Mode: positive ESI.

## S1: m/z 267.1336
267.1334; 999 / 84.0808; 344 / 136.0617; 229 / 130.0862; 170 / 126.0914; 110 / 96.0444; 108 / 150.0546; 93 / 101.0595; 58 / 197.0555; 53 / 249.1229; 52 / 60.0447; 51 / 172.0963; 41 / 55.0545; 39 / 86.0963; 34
The ion is C13H19N2O4+. This ion alone may not settle the call. (p = 0.96). tR 0.4 min.
Annotated peaks: 55.0545 C4H7+; 60.0447 C2H6NO+; 84.0808 C5H10N+; 86.0963 C5H12N+; 96.0444 C5H6NO+; 101.0595 C5H9O2+; 126.0914 C7H12NO+; 130.0862 C6H12NO2+; 150.0546 C8H8NO2+; 172.0963 C8H14NO3+ (C5H5NO lost); 197.0555 C8H9N2O4+ (C5H10 lost); 249.1229 C13H17N2O3+ (H2O lost); 267.1334 C13H19N2O4+ precursor

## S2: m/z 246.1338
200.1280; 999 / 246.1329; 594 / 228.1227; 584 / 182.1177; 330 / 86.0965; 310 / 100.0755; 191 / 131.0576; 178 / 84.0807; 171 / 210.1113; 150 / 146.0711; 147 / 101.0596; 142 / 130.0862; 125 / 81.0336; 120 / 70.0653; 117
The ion is C11H20NO5+. Class: Carboxylic acids and derivatives. (p = 1.00). tR 0.4 min.
Annotated peaks: 70.0653 C4H8N+; 81.0336 C5H5O+; 84.0807 C5H10N+; 86.0965 C5H12N+; 100.0755 C5H10NO+; 101.0596 C5H9O2+; 130.0862 C6H12NO2+; 182.1177 C10H16NO2+ (CH2O2 + H2O lost); 200.1280 C10H18NO3+ (CH2O2 lost); 228.1227 C11H18NO4+ (H2O lost); 246.1329 C11H20NO5+ precursor

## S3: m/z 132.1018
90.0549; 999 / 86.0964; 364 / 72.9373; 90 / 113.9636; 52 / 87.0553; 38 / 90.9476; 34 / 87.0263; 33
Likely formula C6H13NO2 ([M+H]+, ion C6H14NO2+). Class: Carboxylic acids and derivatives. (p = 0.99). tR 0.4 min.
Annotated peaks: 86.0964 C5H12N+ (CH2O2 lost); 90.0549 C3H8NO2+ (C3H6 lost)
Chance of each structure for C6H13NO2 [M+H]+: 0.26 2-(propan-2-ylamino)propanoic acid, CC(C)NC(C)C(=O)O; 0.07 Leucine, CC(C)CC(N)C(=O)O; 0.67 something else

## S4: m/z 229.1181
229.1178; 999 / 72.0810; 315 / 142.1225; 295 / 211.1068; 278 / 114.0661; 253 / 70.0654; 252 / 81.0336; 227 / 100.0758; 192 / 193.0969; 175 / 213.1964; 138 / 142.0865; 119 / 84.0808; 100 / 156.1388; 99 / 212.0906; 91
The ion is C10H17N2O4+. Class: Carboxylic acids and derivatives. (p = 0.98). tR 0.4 min.
Annotated peaks: 70.0654 C4H8N+; 72.0810 C4H10N+; 81.0336 C5H5O+; 84.0808 C5H10N+; 100.0758 C5H10NO+; 142.0865 C7H12NO2+ (C3H5NO2 lost); 142.1225 C8H16NO+ (C2HNO3 lost); 193.0969 C10H13N2O2+ (2 H2O lost); 211.1068 C10H15N2O3+ (H2O lost); 229.1178 C10H17N2O4+ precursor

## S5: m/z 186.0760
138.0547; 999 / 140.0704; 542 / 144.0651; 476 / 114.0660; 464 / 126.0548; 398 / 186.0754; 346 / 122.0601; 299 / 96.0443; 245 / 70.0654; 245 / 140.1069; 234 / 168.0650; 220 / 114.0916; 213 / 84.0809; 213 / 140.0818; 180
The ion is C8H12NO4+. (p = 1.00). tR 0.4 min.
Annotated peaks: 70.0654 C4H8N+; 84.0809 C5H10N+; 96.0443 C5H6NO+ (C3H6O3 lost); 114.0916 C6H12NO+ (C2O3 lost); 122.0601 C7H8NO+ (CH2O2 + H2O lost); 126.0548 C6H8NO2+ (C2H4O2 lost); 138.0547 C7H8NO2+ (CH4O2 lost); 140.0704 C7H10NO2+ (CH2O2 lost); 144.0651 C6H10NO3+ (C2H2O lost); 168.0650 C8H10NO3+ (H2O lost); 186.0754 C8H12NO4+ precursor
Chance of each structure: 0.28 N-acetylglucosamine, CC(=O)NC1C(O)OC(CO)C(O)C1O as [M+H-2H2O]+; 0.07 CC(=O)NC1=CC(O)C(CO)OC1O as [M+H-H2O]+; 0.06 CC(=O)NC1C2OCC(O2)C(O)C1O as [M+H-H2O]+; 0.05 N-Acetyl-D-Mannosamine, CC(=O)NC(C=O)C(O)C(O)C(O)CO as [M+H-2H2O]+; 0.03 CC(=O)NC1C(O)OC2COC1C2O as [M+H-H2O]+; 0.51 something else

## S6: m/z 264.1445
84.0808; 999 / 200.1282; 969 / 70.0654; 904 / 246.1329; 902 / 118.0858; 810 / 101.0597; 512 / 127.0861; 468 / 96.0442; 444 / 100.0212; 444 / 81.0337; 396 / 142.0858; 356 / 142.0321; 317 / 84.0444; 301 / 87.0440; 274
Likely formula C11H21NO6 ([M+H]+, ion C11H22NO6+). (p = 0.92). tR 0.4 min.
Annotated peaks: 70.0654 C4H8N+; 81.0337 C5H5O+; 84.0444 C4H6NO+; 84.0808 C5H10N+; 87.0440 C4H7O2+; 96.0442 C5H6NO+; 101.0597 C5H9O2+; 118.0858 C5H12NO2+; 142.0858 C7H12NO2+; 200.1282 C10H18NO3+ (CH2O2 + H2O lost); 246.1329 C11H20NO5+ (H2O lost)
Chance of each structure for C11H21NO6 [M+H]+: 0.12 CC(C)C(NCC(=O)C(O)C(O)C(C)O)C(=O)O (in silico); 0.03 CC(C)C(NCC1(O)OC(C)C(O)C1O)C(=O)O (in silico); 0.85 something else

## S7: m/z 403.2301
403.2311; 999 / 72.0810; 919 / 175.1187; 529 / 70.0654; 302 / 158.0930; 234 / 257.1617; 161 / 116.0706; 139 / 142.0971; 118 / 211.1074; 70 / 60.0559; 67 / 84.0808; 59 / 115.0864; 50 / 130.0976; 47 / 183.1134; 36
Likely formula C16H30N6O6 ([M+H]+, ion C16H31N6O6+). (p = 0.99). tR 0.4 min.
Annotated peaks: 70.0654 C4H8N+; 72.0810 C4H10N+; 84.0808 C5H10N+; 115.0864 C5H11N2O+; 116.0706 C5H10NO2+; 130.0976 C5H12N3O+; 142.0971 C6H12N3O+; 158.0930 C6H12N3O2+; 175.1187 C6H15N4O2+; 211.1074 C10H15N2O3+; 403.2311 C16H31N6O6+ precursor

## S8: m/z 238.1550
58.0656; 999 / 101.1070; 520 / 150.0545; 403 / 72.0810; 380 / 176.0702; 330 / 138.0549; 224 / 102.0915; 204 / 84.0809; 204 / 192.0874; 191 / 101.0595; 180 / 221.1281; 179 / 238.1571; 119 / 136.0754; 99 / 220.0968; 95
The ion is C12H20N3O2+. (p = 0.92). tR 0.4 min.
Annotated peaks: 58.0656 C3H8N+; 72.0810 C4H10N+; 84.0809 C5H10N+; 101.0595 C5H9O2+; 101.1070 C5H13N2+; 102.0915 C5H12NO+; 136.0754 C8H10NO+; 138.0549 C7H8NO2+; 150.0545 C8H8NO2+ (C4H12N2 lost); 221.1281 C12H17N2O2+ (NH3 lost); 238.1571 C12H20N3O2+ precursor

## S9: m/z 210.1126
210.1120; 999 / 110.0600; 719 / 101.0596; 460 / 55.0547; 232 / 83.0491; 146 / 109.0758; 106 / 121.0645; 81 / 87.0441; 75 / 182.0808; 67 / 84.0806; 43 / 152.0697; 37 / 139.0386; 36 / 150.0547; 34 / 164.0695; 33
The ion is C11H16NO3+. (p = 0.99). tR 0.5 min.
Annotated peaks: 55.0547 C4H7+; 83.0491 C5H7O+; 84.0806 C5H10N+; 87.0441 C4H7O2+; 101.0596 C5H9O2+; 110.0600 C6H8NO+; 121.0645 C8H9O+ (C3H7NO2 lost); 139.0386 C7H7O3+ (C4H9N lost); 150.0547 C8H8NO2+ (C3H8O lost); 152.0697 C8H10NO2+ (C3H6O lost); 182.0808 C9H12NO3+ (C2H4 lost); 210.1120 C11H16NO3+ precursor
Chance of each structure for C11H15NO3 [M+H]+: 0.06 5-(4-methyl-2-oxo-1-pyridinyl)pentanoic acid, Cc1ccn(CCCCC(=O)O)c(=O)c1; 0.04 5-(3-methyl-2-oxo-1-pyridinyl)pentanoic acid, Cc1cccn(CCCCC(=O)O)c1=O; 0.90 something else

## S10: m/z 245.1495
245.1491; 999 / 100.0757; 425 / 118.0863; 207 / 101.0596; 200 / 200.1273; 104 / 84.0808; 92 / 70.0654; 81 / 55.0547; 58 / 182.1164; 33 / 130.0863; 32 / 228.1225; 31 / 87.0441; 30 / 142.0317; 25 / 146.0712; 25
The ion is C11H21N2O4+. Class: Carboxylic acids and derivatives. (p = 1.00). tR 0.5 min.
Annotated peaks: 55.0547 C4H7+; 70.0654 C4H8N+; 84.0808 C5H10N+; 87.0441 C4H7O2+; 100.0757 C5H10NO+; 101.0596 C5H9O2+; 118.0863 C5H12NO2+; 130.0863 C6H12NO2+; 200.1273 C10H18NO3+ (CH3NO lost); 228.1225 C11H18NO4+ (NH3 lost); 245.1491 C11H21N2O4+ precursor

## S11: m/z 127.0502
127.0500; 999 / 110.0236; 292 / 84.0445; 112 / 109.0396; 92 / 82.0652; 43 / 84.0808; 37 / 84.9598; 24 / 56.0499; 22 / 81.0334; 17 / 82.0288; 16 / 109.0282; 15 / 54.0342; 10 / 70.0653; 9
Level 3: C5H6N2O2 | [M+H]+ | Thymine or isomer | Cc1cnc(O)nc1O. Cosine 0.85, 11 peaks. tR 0.5 min.
Annotated peaks: 54.0342 C3H4N+ (C2H3NO2 lost); 56.0499 C3H6N+ (C2HNO2 lost); 82.0288 C4H4NO+ (CH3NO lost); 84.0445 C4H6NO+ (HNCO lost); 109.0396 C5H5N2O+ (H2O lost); 110.0236 C5H4NO2+ (NH3 lost); 127.0500 C5H7N2O2+ precursor

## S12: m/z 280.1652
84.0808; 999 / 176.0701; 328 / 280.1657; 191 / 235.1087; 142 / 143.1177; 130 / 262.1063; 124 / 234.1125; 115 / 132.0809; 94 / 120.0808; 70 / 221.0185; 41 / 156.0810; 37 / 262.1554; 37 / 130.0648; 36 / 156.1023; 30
The ion is C14H22N3O3+. (p = 0.98). tR 0.5 min.
Annotated peaks: 84.0808 C5H10N+; 120.0808 C8H10N+; 132.0809 C9H10N+; 143.1177 C7H15N2O+; 176.0701 C10H10NO2+; 234.1125 C13H16NO3+ (CH6N2 lost); 280.1657 C14H22N3O3+ precursor

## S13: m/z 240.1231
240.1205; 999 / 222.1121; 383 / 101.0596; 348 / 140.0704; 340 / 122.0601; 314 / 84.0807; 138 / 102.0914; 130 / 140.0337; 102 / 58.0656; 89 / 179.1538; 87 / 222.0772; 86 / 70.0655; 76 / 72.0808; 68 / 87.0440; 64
No confident match or formula. tR 0.5 min.

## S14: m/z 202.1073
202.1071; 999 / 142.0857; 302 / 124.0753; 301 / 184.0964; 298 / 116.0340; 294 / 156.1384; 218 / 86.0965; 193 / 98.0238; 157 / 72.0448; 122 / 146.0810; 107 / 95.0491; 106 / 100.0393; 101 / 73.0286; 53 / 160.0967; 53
The ion is C9H16NO4+. Class: Organooxygen compounds. (p = 1.00). tR 0.5 min.
Annotated peaks: 72.0448 C3H6NO+; 73.0286 C3H5O2+; 86.0965 C5H12N+; 95.0491 C6H7O+; 98.0238 C4H4NO2+; 100.0393 C4H6NO2+; 116.0340 C4H6NO3+ (C5H10O lost); 124.0753 C7H10NO+ (C2H6O3 lost); 142.0857 C7H12NO2+ (C2H4O2 lost); 146.0810 C6H12NO3+ (C3H4O lost); 160.0967 C7H14NO3+ (C2H2O lost); 184.0964 C9H14NO3+ (H2O lost); 202.1071 C9H16NO4+ precursor

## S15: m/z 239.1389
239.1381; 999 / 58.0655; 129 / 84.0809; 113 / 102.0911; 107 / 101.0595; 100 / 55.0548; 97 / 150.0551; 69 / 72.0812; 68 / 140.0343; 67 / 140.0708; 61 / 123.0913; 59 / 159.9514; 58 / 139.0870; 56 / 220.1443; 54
The ion is C12H19N2O3+. (p = 0.98). tR 0.6 min.
Annotated peaks: 55.0548 C4H7+; 58.0655 C3H8N+; 72.0812 C4H10N+; 84.0809 C5H10N+; 101.0595 C5H9O2+; 102.0911 C5H12NO+; 123.0913 C7H11N2+; 139.0870 C7H11N2O+; 140.0343 C6H6NO3+ (C6H13N lost); 140.0708 C7H10NO2+ (C5H9NO lost); 150.0551 C8H8NO2+ (C4H11NO lost); 239.1381 C12H19N2O3+ precursor

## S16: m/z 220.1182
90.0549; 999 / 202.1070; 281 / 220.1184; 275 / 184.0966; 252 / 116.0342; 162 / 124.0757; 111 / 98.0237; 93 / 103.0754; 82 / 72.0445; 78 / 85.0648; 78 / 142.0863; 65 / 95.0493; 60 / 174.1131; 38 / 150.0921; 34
Putatively pantothenic acid (C9H17NO5, [M+H]+): CC(C)(CO)C(O)C(=O)NCCC(=O)O. tR 0.6 min.
Annotated peaks: 72.0445 C3H6NO+; 85.0648 C5H9O+; 90.0549 C3H8NO2+; 95.0493 C6H7O+; 98.0237 C4H4NO2+; 103.0754 C5H11O2+; 116.0342 C4H6NO3+; 124.0757 C7H10NO+ (C2H8O4 lost); 142.0863 C7H12NO2+ (C2H6O3 lost); 174.1131 C8H16NO3+ (CH2O2 lost); 184.0966 C9H14NO3+ (2 H2O lost); 202.1070 C9H16NO4+ (H2O lost); 220.1184 C9H18NO5+ precursor

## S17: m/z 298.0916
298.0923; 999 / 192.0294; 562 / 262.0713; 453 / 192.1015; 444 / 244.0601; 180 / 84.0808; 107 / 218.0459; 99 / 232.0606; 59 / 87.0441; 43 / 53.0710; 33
Likely formula C13H15NO7 ([M+H]+, ion C13H16NO7+). (p = 0.84). tR 0.6 min.
Annotated peaks: 84.0808 C5H10N+; 87.0441 C4H7O2+; 192.0294 C9H6NO4+; 192.1015 C11H14NO2+; 232.0606 C12H10NO4+ (CH6O3 lost); 244.0601 C13H10NO4+ (3 H2O lost); 262.0713 C13H12NO5+ (2 H2O lost); 298.0923 C13H16NO7+ precursor

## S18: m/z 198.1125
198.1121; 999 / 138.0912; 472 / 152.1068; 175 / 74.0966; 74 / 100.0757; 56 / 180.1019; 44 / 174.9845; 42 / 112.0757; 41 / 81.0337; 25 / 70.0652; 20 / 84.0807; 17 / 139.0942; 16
The ion is C10H16NO3+. (p = 1.00). tR 0.6 min.
Annotated peaks: 70.0652 C4H8N+; 74.0966 C4H12N+; 81.0337 C5H5O+; 100.0757 C5H10NO+ (C5H6O2 lost); 112.0757 C6H10NO+ (C4H6O2 lost); 138.0912 C8H12NO+ (C2H4O2 lost); 152.1068 C9H14NO+ (CH2O2 lost); 180.1019 C10H14NO2+ (H2O lost); 198.1121 C10H16NO3+ precursor

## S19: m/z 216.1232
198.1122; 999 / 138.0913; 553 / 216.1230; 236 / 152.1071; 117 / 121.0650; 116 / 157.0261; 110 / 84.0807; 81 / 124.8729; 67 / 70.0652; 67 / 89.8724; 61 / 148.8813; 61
The ion is C10H18NO4+. (p = 0.99). tR 0.6 min.
Annotated peaks: 70.0652 C4H8N+; 84.0807 C5H10N+; 121.0650 C8H9O+ (C2H9NO3 lost); 138.0913 C8H12NO+ (C2H6O3 lost); 152.1071 C9H14NO+ (CH2O2 + H2O lost); 198.1122 C10H16NO3+ (H2O lost); 216.1230 C10H18NO4+ precursor

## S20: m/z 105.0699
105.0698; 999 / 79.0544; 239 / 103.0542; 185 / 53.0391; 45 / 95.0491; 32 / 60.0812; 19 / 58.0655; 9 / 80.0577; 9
The ion is C8H9+. (p = 1.00). tR 0.6 min.
Annotated peaks: 53.0391 C4H5+ (C4H4 lost); 79.0544 C6H7+ (C2H2 lost); 105.0698 C8H9+ precursor

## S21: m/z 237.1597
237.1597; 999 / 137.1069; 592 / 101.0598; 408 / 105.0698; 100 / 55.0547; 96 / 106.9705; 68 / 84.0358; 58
The ion is C13H21N2O2+. (p = 0.98). tR 0.9 min.
Annotated peaks: 55.0547 C4H7+; 101.0598 C5H9O2+; 105.0698 C8H9+; 137.1069 C8H13N2+; 237.1597 C13H21N2O2+ precursor

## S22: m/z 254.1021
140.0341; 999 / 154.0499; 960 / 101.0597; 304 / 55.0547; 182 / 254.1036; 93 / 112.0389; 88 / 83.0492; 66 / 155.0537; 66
The ion is C12H16NO5+. (p = 0.99). tR 1.1 min.
Annotated peaks: 55.0547 C4H7+; 83.0492 C5H7O+; 101.0597 C5H9O2+; 112.0389 C5H6NO2+; 140.0341 C6H6NO3+; 154.0499 C7H8NO3+; 254.1036 C12H16NO5+ precursor

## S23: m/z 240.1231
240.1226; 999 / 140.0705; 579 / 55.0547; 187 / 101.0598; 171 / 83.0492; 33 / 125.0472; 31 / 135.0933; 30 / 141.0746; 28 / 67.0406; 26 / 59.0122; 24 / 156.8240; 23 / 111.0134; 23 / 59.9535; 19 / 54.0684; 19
The ion is C12H18NO4+. (p = 0.99). tR 1.2 min.
Annotated peaks: 55.0547 C4H7+; 59.0122 C2H3O2+; 83.0492 C5H7O+; 101.0598 C5H9O2+; 140.0705 C7H10NO2+; 240.1226 C12H18NO4+ precursor
Chance of each structure for C12H17NO4 [M+H]+: 0.17 CCc1c(O)c(=O)ccn1CCCCC(=O)O (in silico); 0.83 something else

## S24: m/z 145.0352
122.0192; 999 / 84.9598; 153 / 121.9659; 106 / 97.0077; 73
No confident match or formula. tR 1.5 min.

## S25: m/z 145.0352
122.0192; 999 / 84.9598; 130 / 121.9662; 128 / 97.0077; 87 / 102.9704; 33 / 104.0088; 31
No confident match or formula. tR 1.9 min.

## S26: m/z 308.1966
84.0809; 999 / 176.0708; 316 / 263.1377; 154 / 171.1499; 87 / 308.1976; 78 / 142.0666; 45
The ion is C16H26N3O3+. (p = 0.98). tR 2.1 min.
Annotated peaks: 84.0809 C5H10N+; 171.1499 C9H19N2O+; 176.0708 C10H10NO2+; 308.1976 C16H26N3O3+ precursor

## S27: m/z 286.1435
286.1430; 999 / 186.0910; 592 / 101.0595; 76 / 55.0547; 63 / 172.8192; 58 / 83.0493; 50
The ion is C17H20NO3+. (p = 0.99). tR 2.2 min.
Annotated peaks: 55.0547 C4H7+; 83.0493 C5H7O+; 101.0595 C5H9O2+; 186.0910 C12H12NO+; 286.1430 C17H20NO3+ precursor

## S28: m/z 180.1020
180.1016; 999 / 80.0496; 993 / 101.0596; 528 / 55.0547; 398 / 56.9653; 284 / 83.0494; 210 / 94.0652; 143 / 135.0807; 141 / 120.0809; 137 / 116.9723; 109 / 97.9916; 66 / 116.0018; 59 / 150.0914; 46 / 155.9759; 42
The ion is C10H14NO2+. (p = 1.00). tR 2.3 min.
Annotated peaks: 55.0547 C4H7+; 80.0496 C5H6N+; 83.0494 C5H7O+ (C5H7NO lost); 94.0652 C6H8N+ (C4H6O2 lost); 101.0596 C5H9O2+ (C5H5N lost); 120.0809 C8H10N+ (C2H4O2 lost); 135.0807 C9H11O+ (CH3NO lost); 150.0914 C9H12NO+ (CH2O lost); 180.1016 C10H14NO2+ precursor
Chance of each structure for C10H14NO2 [M]+: 0.29 carboxybutylpyridinium, O=C(O)CCCC[n+]1ccccc1; 0.71 something else

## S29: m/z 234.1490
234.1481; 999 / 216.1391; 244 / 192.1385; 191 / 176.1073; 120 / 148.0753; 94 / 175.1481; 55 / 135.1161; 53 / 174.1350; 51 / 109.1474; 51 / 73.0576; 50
The ion is C14H20NO2+. (p = 0.99). tR 2.6 min.
Annotated peaks: 135.1161 C10H15+ (C4H5NO2 lost); 148.0753 C9H10NO+ (C5H10O lost); 175.1481 C13H19+ (CHNO2 lost); 176.1073 C11H14NO+ (C3H6O lost); 192.1385 C12H18NO+ (C2H2O lost); 216.1391 C14H18NO+ (H2O lost); 234.1481 C14H20NO2+ precursor

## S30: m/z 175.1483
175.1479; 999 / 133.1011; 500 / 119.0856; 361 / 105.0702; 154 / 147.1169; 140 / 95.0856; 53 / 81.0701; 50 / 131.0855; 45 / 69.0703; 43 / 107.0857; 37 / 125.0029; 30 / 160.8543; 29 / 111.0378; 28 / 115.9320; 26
The ion is C13H19+. (p = 1.00). tR 2.6 min.
Annotated peaks: 69.0703 C5H9+; 81.0701 C6H9+ (C7H10 lost); 95.0856 C7H11+ (C6H8 lost); 105.0702 C8H9+ (C5H10 lost); 107.0857 C8H11+ (C5H8 lost); 119.0856 C9H11+ (C4H8 lost); 131.0855 C10H11+ (C3H8 lost); 133.1011 C10H13+ (C3H6 lost); 147.1169 C11H15+ (C2H4 lost); 175.1479 C13H19+ precursor
Chance of each structure for C13H20O [M+H-H2O]+: 0.12 2,5,5-trimethyl-1,3,6,7-tetrahydronaphthalen-2-ol, CC1(O)CC=C2C(=CCCC2(C)C)C1; 0.03 CC1=CC2=CC(O)CC(C)(C)C2CC1 (in silico); 0.85 something else

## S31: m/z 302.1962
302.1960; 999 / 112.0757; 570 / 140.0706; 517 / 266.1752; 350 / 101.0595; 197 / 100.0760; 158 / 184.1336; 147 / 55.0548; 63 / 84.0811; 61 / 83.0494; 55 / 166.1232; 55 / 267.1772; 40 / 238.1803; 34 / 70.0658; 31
Likely formula C15H27NO5 ([M+H]+, ion C15H28NO5+). (p = 0.93). tR 2.6 min.
Annotated peaks: 55.0548 C4H7+; 70.0658 C4H8N+; 83.0494 C5H7O+; 84.0811 C5H10N+; 100.0760 C5H10NO+; 101.0595 C5H9O2+; 112.0757 C6H10NO+; 140.0706 C7H10NO2+; 166.1232 C10H16NO+; 184.1336 C10H18NO2+; 238.1803 C14H24NO2+ (CH2O2 + H2O lost); 266.1752 C15H24NO3+ (2 H2O lost); 302.1960 C15H28NO5+ precursor

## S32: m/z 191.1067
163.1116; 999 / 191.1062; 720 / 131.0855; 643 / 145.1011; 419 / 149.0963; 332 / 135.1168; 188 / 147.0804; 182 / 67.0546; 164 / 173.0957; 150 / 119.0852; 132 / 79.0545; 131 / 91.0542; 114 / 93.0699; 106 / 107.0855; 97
The ion is C12H15O2+. (p = 1.00). tR 2.6 min.
Annotated peaks: 67.0546 C5H7+; 79.0545 C6H7+; 91.0542 C7H7+; 93.0699 C7H9+ (C5H6O2 lost); 107.0855 C8H11+ (C4H4O2 lost); 119.0852 C9H11+ (C3H4O2 lost); 131.0855 C10H11+ (C2H4O2 lost); 135.1168 C10H15+ (C2O2 lost); 145.1011 C11H13+ (CH2O2 lost); 147.0804 C10H11O+ (C2H4O lost); 149.0963 C10H13O+ (C2H2O lost); 163.1116 C11H15O+ (CO lost); 173.0957 C12H13O+ (H2O lost); 191.1062 C12H15O2+ precursor

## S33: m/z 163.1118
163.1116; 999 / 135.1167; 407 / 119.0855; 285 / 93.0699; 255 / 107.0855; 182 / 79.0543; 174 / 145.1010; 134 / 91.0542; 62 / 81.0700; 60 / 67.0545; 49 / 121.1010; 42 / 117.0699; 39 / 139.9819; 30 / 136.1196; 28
The ion is C11H15O+. (p = 1.00). tR 2.7 min.
Annotated peaks: 67.0545 C5H7+ (C6H8O lost); 79.0543 C6H7+ (C5H8O lost); 81.0700 C6H9+ (C5H6O lost); 91.0542 C7H7+ (C4H8O lost); 93.0699 C7H9+ (C4H6O lost); 107.0855 C8H11+ (C3H4O lost); 117.0699 C9H9+ (C2H6O lost); 119.0855 C9H11+ (C2H4O lost); 121.1010 C9H13+ (C2H2O lost); 135.1167 C10H15+ (CO lost); 145.1010 C11H13+ (H2O lost); 163.1116 C11H15O+ precursor

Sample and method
Sample origin: Rattus norvegicus
Mass spectrometer: Q Exactive
Setting: site MI
Method: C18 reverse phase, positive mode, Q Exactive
Material: cecum
Extract: 50% MeOH
Study: CMI - SEED - Cecum Metabolomics
Accession: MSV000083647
